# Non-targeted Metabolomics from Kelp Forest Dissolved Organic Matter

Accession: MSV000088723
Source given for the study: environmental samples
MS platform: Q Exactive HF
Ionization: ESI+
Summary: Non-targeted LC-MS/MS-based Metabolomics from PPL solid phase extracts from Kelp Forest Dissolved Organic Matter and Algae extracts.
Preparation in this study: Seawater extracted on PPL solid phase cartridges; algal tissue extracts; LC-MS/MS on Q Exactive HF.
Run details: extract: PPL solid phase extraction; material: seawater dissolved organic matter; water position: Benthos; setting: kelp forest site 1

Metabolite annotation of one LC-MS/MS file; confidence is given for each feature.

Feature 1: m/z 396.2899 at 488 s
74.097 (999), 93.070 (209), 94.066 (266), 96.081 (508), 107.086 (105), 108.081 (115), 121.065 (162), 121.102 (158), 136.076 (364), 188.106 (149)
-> The ion is C26H38NO2+. Estimated probability 0.99.
Peak formulas, by exact mass: 74.097 = C4H12N+; 93.070 = C7H9+; 94.066 = C6H8N+; 96.081 = C6H10N+; 107.086 = C8H11+; 108.081 = C7H10N+; 121.065 = C8H9O+; 121.102 = C9H13+; 136.076 = C8H10NO+

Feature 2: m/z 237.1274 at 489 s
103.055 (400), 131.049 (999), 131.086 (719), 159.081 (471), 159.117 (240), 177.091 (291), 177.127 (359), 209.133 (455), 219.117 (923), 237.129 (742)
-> The ion is C17H17O+. Estimated probability 1.00.
Peak formulas, by exact mass: 103.055 = C8H7+; 131.049 = C9H7O+; 131.086 = C10H11+; 159.081 = C11H11O+ (C6H6 lost); 209.133 = C16H17+ (CO lost); 219.117 = C17H15+ (H2O lost); 237.129 = C17H17O+ precursor

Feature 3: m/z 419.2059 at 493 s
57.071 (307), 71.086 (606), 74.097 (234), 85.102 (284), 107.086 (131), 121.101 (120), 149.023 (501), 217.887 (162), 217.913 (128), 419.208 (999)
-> The ion is C23H31O7+. Estimated probability 0.91.
Peak formulas, by exact mass: 57.071 = C4H9+; 71.086 = C5H11+; 85.102 = C6H13+; 107.086 = C8H11+; 121.101 = C9H13+; 149.023 = C8H5O3+; 419.208 = C23H31O7+ precursor

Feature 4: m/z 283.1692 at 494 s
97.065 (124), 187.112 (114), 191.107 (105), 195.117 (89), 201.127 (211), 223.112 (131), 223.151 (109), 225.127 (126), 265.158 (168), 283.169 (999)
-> The ion is C19H23O2+. Estimated probability 1.00.
Peak formulas, by exact mass: 97.065 = C6H9O+; 187.112 = C13H15O+ (C6H8O lost); 191.107 = C12H15O2+ (C7H8 lost); 195.117 = C15H15+ (C4H8O2 lost); 201.127 = C14H17O+ (C5H6O lost); 223.112 = C16H15O+ (C3H8O lost); 225.127 = C16H17O+ (C3H6O lost); 283.169 = C19H23O2+ precursor

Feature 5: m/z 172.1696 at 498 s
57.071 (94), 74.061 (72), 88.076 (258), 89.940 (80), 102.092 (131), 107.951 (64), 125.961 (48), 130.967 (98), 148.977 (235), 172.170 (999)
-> Ion C10H22NO+, likely [M+H]+ of C10H21NO; structure open. Estimated probability 0.99.
Candidates for C10H21NO [M+H]+, with the chance of each: Decanamide, CCCCCCCCCC(N)=O: 0.42; something else: 0.58
Peak formulas, by exact mass: 57.071 = C4H9+; 74.061 = C3H8NO+ (C7H14 lost); 88.076 = C4H10NO+ (C6H12 lost); 102.092 = C5H12NO+ (C5H10 lost); 172.170 = C10H22NO+ precursor

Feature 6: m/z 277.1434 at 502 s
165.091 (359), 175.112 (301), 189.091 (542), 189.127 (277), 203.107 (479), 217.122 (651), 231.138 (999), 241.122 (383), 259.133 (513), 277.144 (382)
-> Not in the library, but it fragments like Terrecyclic Acid (C=C1C(=O)CC2C3CCC(C(=O)O)C12CC3(C)C) offset by +27.9949 = +CO. Likely C16H20O4, observed as [M+H]+. The scaffold is a hypothesis.
Peak formulas, by exact mass: 165.091 = C10H13O2+; 175.112 = C12H15O+; 189.091 = C12H13O2+ (C4H8O2 lost); 189.127 = C13H17O+ (C3H4O3 lost); 203.107 = C13H15O2+ (C3H6O2 lost); 217.122 = C14H17O2+ (C2H4O2 lost); 231.138 = C15H19O2+ (CH2O2 lost); 241.122 = C16H17O2+ (2 H2O lost); 259.133 = C16H19O3+ (H2O lost); 277.144 = C16H21O4+ precursor

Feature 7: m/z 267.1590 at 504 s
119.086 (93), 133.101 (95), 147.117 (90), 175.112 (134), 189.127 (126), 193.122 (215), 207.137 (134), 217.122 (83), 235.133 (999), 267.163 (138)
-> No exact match. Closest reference: Methyl jasmonate, CCC=CCC1C(=O)CCC1CC(=O)OC ([M+H]+ 225.1485), shifted by +42.0106 (+C2H2O). So [M+H]+ of C15H22O4. Treat the relationship as a lead only.
Peak formulas, by exact mass: 119.086 = C9H11+; 133.101 = C10H13+; 147.117 = C11H15+; 175.112 = C12H15O+ (C3H8O3 lost); 193.122 = C12H17O2+ (C3H6O2 lost); 235.133 = C14H19O3+ (CH4O lost); 267.163 = C15H23O4+ precursor

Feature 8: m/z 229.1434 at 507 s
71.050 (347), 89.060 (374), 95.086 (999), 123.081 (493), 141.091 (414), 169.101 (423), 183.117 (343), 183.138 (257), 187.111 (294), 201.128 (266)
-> The ion is C12H21O4+. Estimated probability 0.93.
Peak formulas, by exact mass: 71.050 = C4H7O+; 89.060 = C4H9O2+; 95.086 = C7H11+; 123.081 = C8H11O+; 141.091 = C8H13O2+ (C4H8O2 lost); 183.138 = C11H19O2+ (CH2O2 lost)

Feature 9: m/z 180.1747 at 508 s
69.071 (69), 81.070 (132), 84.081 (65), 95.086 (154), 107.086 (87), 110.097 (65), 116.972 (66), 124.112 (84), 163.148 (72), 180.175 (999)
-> The ion is C12H22N+. May be an in-source fragment. Estimated probability 1.00.
Peak formulas, by exact mass: 69.071 = C5H9+; 81.070 = C6H9+ (C6H13N lost); 84.081 = C5H10N+ (C7H12 lost); 95.086 = C7H11+ (C5H11N lost); 107.086 = C8H11+ (C4H11N lost); 110.097 = C7H12N+ (C5H10 lost); 124.112 = C8H14N+ (C4H8 lost); 163.148 = C12H19+ (NH3 lost); 180.175 = C12H22N+ precursor

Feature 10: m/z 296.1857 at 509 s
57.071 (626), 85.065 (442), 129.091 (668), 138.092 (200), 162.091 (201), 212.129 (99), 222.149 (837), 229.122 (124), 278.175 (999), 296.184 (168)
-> Ion C16H26NO4+, likely [M+H]+ of C16H25NO4; structure open. Estimated probability 0.93.
Peak formulas, by exact mass: 57.071 = C4H9+; 85.065 = C5H9O+; 129.091 = C7H13O2+; 138.092 = C8H12NO+; 162.091 = C10H12NO+; 212.129 = C11H18NO3+ (C5H8O lost); 222.149 = C13H20NO2+ (C3H6O2 lost); 229.122 = C15H17O2+ (CH9NO2 lost); 278.175 = C16H24NO3+ (H2O lost); 296.184 = C16H26NO4+ precursor

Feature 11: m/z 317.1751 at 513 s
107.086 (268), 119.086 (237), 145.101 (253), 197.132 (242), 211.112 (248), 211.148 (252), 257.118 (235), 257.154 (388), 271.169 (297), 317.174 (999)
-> The ion is C19H25O4+. Estimated probability 0.97.
Peak formulas, by exact mass: 107.086 = C8H11+; 119.086 = C9H11+; 145.101 = C11H13+; 197.132 = C15H17+; 211.112 = C15H15O+; 211.148 = C16H19+; 257.118 = C16H17O3+ (C3H8O lost); 257.154 = C17H21O2+ (C2H4O2 lost); 271.169 = C18H23O2+ (CH2O2 lost); 317.174 = C19H25O4+ precursor

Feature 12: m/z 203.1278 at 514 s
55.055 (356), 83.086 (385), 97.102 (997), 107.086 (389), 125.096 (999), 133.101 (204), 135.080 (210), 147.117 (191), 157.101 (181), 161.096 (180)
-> The ion is C10H19O4+. Estimated probability 1.00.
Peak formulas, by exact mass: 55.055 = C4H7+; 83.086 = C6H11+; 97.102 = C7H13+; 107.086 = C8H11+ (C2H8O4 lost); 125.096 = C8H13O+ (C2H6O3 lost); 135.080 = C9H11O+ (CH8O3 lost)

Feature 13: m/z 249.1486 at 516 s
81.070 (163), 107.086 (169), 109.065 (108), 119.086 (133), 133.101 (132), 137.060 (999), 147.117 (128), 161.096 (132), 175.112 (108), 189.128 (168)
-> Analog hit: 1,7,7-Trimethyl-1,2,3,3a,5a,6,7,8-Octahydrocyclopenta[c]pentalene-4-Carboxylic Acid | CC1CCC2C(C(=O)O)=CC3CC(C)(C)CC132 | [M+H]+ | delta +13.9793 | +O -H2. Likely C15H20O3, observed as [M+H]+. The scaffold is a hypothesis.
Peak formulas, by exact mass: 81.070 = C6H9+; 107.086 = C8H11+; 109.065 = C7H9O+; 119.086 = C9H11+; 133.101 = C10H13+; 137.060 = C8H9O2+; 147.117 = C11H15+; 161.096 = C11H13O+ (C4H8O2 lost); 175.112 = C12H15O+ (C3H6O2 lost); 189.128 = C13H17O+ (C2H4O2 lost)

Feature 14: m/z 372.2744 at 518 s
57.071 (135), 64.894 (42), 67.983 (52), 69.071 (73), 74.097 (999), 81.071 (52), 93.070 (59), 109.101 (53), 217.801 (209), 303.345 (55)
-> The ion is C20H38NO5+. Estimated probability 0.99.
Peak formulas, by exact mass: 57.071 = C4H9+; 69.071 = C5H9+; 74.097 = C4H12N+; 81.071 = C6H9+; 93.070 = C7H9+; 109.101 = C8H13+

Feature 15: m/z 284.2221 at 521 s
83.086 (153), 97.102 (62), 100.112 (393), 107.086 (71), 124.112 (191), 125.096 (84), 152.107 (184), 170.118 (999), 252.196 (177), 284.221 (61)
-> Ion C16H30NO3+, likely [M+H]+ of C16H29NO3; structure open. Class: Fatty Acyls. Estimated probability 0.97.
Peak formulas, by exact mass: 83.086 = C6H11+; 97.102 = C7H13+; 100.112 = C6H14N+; 107.086 = C8H11+; 124.112 = C8H14N+; 125.096 = C8H13O+; 152.107 = C9H14NO+; 170.118 = C9H16NO2+; 252.196 = C15H26NO2+ (CH4O lost); 284.221 = C16H30NO3+ precursor

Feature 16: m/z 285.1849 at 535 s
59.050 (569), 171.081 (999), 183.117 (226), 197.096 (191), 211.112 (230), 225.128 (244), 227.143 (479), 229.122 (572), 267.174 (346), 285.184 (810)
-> The ion is C19H25O2+. Estimated probability 1.00.
Peak formulas, by exact mass: 59.050 = C3H7O+; 171.081 = C12H11O+; 183.117 = C14H15+; 197.096 = C14H13O+ (C5H12O lost); 211.112 = C15H15O+ (C4H10O lost); 225.128 = C16H17O+ (C3H8O lost); 227.143 = C16H19O+ (C3H6O lost); 229.122 = C15H17O2+ (C4H8 lost); 285.184 = C19H25O2+ precursor

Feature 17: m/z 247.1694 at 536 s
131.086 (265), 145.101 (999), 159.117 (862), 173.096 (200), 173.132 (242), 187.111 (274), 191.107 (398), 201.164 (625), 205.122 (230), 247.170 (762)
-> The ion is C16H23O2+. Estimated probability 1.00.
Peak formulas, by exact mass: 131.086 = C10H11+; 145.101 = C11H13+; 159.117 = C12H15+ (C4H8O2 lost); 173.096 = C12H13O+ (C4H10O lost); 173.132 = C13H17+ (C3H6O2 lost); 187.111 = C13H15O+ (C3H8O lost); 191.107 = C12H15O2+ (C4H8 lost); 201.164 = C15H21+ (CH2O2 lost); 205.122 = C13H17O2+ (C3H6 lost); 247.170 = C16H23O2+ precursor

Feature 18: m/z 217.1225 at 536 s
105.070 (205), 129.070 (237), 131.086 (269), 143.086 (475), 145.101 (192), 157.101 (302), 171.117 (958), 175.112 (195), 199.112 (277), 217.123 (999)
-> Level 3: related to the [M+H]+ ion of Dehydrocostus lactone, C=C1C(=O)OC2C1CCC(=C)C1CCC(=C)C12, with -CH2 (-14.0157 Da). Ion C14H17O2+, neutral C14H16O2. Probably one CH2 fewer (demethylated form or lower homolog); the site is not known. Treat the relationship as a lead only.
Peak formulas, by exact mass: 105.070 = C8H9+; 129.070 = C10H9+ (C4H8O2 lost); 131.086 = C10H11+ (C4H6O2 lost); 143.086 = C11H11+ (C3H6O2 lost); 145.101 = C11H13+ (C3H4O2 lost); 157.101 = C12H13+ (C2H4O2 lost); 171.117 = C13H15+ (CH2O2 lost); 199.112 = C14H15O+ (H2O lost); 217.123 = C14H17O2+ precursor

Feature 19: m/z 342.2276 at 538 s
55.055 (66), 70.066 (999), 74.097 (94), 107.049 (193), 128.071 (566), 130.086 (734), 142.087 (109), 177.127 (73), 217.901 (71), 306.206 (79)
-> Ion C18H32NO5+, likely [M+H]+ of C18H31NO5; structure open. Class: Carboxylic acids and derivatives. Estimated probability 0.82.
Peak formulas, by exact mass: 55.055 = C4H7+; 70.066 = C4H8N+; 74.097 = C4H12N+; 107.049 = C7H7O+; 128.071 = C6H10NO2+; 130.086 = C6H12NO2+; 142.087 = C7H12NO2+; 177.127 = C12H17O+; 306.206 = C18H28NO3+ (2 H2O lost)

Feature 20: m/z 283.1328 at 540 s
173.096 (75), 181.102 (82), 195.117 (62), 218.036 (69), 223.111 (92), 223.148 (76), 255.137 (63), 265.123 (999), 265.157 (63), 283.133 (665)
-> The ion is C18H19O3+. Estimated probability 1.00.
Peak formulas, by exact mass: 173.096 = C12H13O+; 181.102 = C14H13+; 195.117 = C15H15+ (C3H4O3 lost); 223.111 = C16H15O+ (C2H4O2 lost); 265.123 = C18H17O2+ (H2O lost); 283.133 = C18H19O3+ precursor

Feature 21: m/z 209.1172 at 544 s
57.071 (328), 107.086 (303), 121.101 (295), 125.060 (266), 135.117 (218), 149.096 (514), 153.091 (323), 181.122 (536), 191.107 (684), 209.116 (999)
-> The ion is C12H17O3+. Estimated probability 0.99.
Peak formulas, by exact mass: 57.071 = C4H9+; 107.086 = C8H11+; 121.101 = C9H13+ (C3H4O3 lost); 125.060 = C7H9O2+ (C5H8O lost); 135.117 = C10H15+ (C2H2O3 lost); 149.096 = C10H13O+ (C2H4O2 lost); 153.091 = C9H13O2+ (C3H4O lost); 181.122 = C11H17O2+ (CO lost); 191.107 = C12H15O2+ (H2O lost); 209.116 = C12H17O3+ precursor

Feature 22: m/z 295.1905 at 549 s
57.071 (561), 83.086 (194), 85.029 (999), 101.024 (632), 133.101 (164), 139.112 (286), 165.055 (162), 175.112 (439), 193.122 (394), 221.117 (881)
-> Ion C17H27O4+, likely [M+H]+ of C17H26O4; structure open. Estimated probability 0.88.
Peak formulas, by exact mass: 57.071 = C4H9+; 83.086 = C6H11+; 85.029 = C4H5O2+; 101.024 = C4H5O3+; 133.101 = C10H13+; 139.112 = C9H15O+; 165.055 = C9H9O3+; 175.112 = C12H15O+; 193.122 = C12H17O2+; 221.117 = C13H17O3+ (C4H10O lost)

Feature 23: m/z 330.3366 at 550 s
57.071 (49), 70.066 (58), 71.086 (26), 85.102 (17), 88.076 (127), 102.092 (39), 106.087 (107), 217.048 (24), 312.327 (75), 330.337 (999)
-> The ion is C20H44NO2+. Estimated probability 1.00.
Peak formulas, by exact mass: 57.071 = C4H9+; 71.086 = C5H11+; 85.102 = C6H13+; 312.327 = C20H42NO+ (H2O lost); 330.337 = C20H44NO2+ precursor

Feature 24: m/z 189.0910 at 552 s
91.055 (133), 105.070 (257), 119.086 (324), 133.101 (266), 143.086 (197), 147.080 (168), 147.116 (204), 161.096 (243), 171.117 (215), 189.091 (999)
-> The ion is C12H13O2+. Estimated probability 1.00.
Peak formulas, by exact mass: 91.055 = C7H7+ (C5H6O2 lost); 105.070 = C8H9+ (C4H4O2 lost); 119.086 = C9H11+ (C3H2O2 lost); 133.101 = C10H13+ (C2O2 lost); 143.086 = C11H11+ (CH2O2 lost); 147.080 = C10H11O+ (C2H2O lost); 161.096 = C11H13O+ (CO lost); 189.091 = C12H13O2+ precursor

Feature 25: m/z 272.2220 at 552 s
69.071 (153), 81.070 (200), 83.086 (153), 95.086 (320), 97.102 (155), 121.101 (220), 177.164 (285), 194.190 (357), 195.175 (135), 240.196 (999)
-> Ion C15H30NO3+, likely [M+H]+ of C15H29NO3; structure open. Estimated probability 0.98.
Peak formulas, by exact mass: 69.071 = C5H9+; 81.070 = C6H9+; 83.086 = C6H11+; 95.086 = C7H11+; 97.102 = C7H13+; 121.101 = C9H13+; 177.164 = C13H21+ (C2H9NO3 lost); 194.190 = C13H24N+ (C2H6O3 lost); 195.175 = C13H23O+ (C2H7NO2 lost); 240.196 = C14H26NO2+ (CH4O lost)

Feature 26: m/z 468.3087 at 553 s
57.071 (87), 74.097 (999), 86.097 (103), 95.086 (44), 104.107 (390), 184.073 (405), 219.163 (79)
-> Lipid: LPC 14:0 (C22H46NO7P, [M+H]+).
Peak formulas, by exact mass: 57.071 = C4H9+; 74.097 = C4H12N+; 86.097 = C5H12N+; 95.086 = C7H11+; 104.107 = C5H14NO+; 184.073 = C5H15NO4P+

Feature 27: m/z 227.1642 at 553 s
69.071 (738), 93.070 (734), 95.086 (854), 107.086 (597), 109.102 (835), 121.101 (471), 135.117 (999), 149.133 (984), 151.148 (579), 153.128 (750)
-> Ion C13H23O3+, likely [M+H]+ of C13H22O3; structure open. Estimated probability 0.79.
Candidates for C13H22O3 [M+H]+, with the chance of each: Methyl dihydrojasmonate, CCCCCC1C(=O)CCC1CC(=O)OC: 0.44; something else: 0.56
Peak formulas, by exact mass: 69.071 = C5H9+; 93.070 = C7H9+; 95.086 = C7H11+; 107.086 = C8H11+; 109.102 = C8H13+; 121.101 = C9H13+; 135.117 = C10H15+ (C3H8O3 lost); 149.133 = C11H17+ (C2H6O3 lost); 151.148 = C11H19+ (C2H4O3 lost); 153.128 = C10H17O+ (C3H6O2 lost)

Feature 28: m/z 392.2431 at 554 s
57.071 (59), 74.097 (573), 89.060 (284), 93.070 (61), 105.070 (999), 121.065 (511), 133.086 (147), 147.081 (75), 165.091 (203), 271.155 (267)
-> The ion is C22H34NO5+. Estimated probability 1.00.
Peak formulas, by exact mass: 57.071 = C4H9+; 93.070 = C7H9+; 105.070 = C8H9+; 121.065 = C8H9O+; 147.081 = C10H11O+; 165.091 = C10H13O2+; 271.155 = C14H23O5+

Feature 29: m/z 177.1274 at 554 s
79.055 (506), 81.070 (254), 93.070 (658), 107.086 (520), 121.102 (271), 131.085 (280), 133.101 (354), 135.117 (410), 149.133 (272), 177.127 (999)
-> The ion is C12H17O+. Estimated probability 1.00.
Peak formulas, by exact mass: 79.055 = C6H7+ (C6H10O lost); 81.070 = C6H9+ (C6H8O lost); 93.070 = C7H9+ (C5H8O lost); 107.086 = C8H11+ (C4H6O lost); 121.102 = C9H13+ (C3H4O lost); 131.085 = C10H11+ (C2H6O lost); 133.101 = C10H13+ (C2H4O lost); 135.117 = C10H15+ (C2H2O lost); 149.133 = C11H17+ (CO lost); 177.127 = C12H17O+ precursor

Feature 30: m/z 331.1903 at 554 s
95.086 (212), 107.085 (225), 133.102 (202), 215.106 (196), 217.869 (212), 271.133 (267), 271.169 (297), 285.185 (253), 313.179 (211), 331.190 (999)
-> The ion is C20H27O4+. Estimated probability 1.00.
Peak formulas, by exact mass: 95.086 = C7H11+; 107.085 = C8H11+; 133.102 = C10H13+; 271.169 = C18H23O2+ (C2H4O2 lost); 285.185 = C19H25O2+ (CH2O2 lost); 331.190 = C20H27O4+ precursor
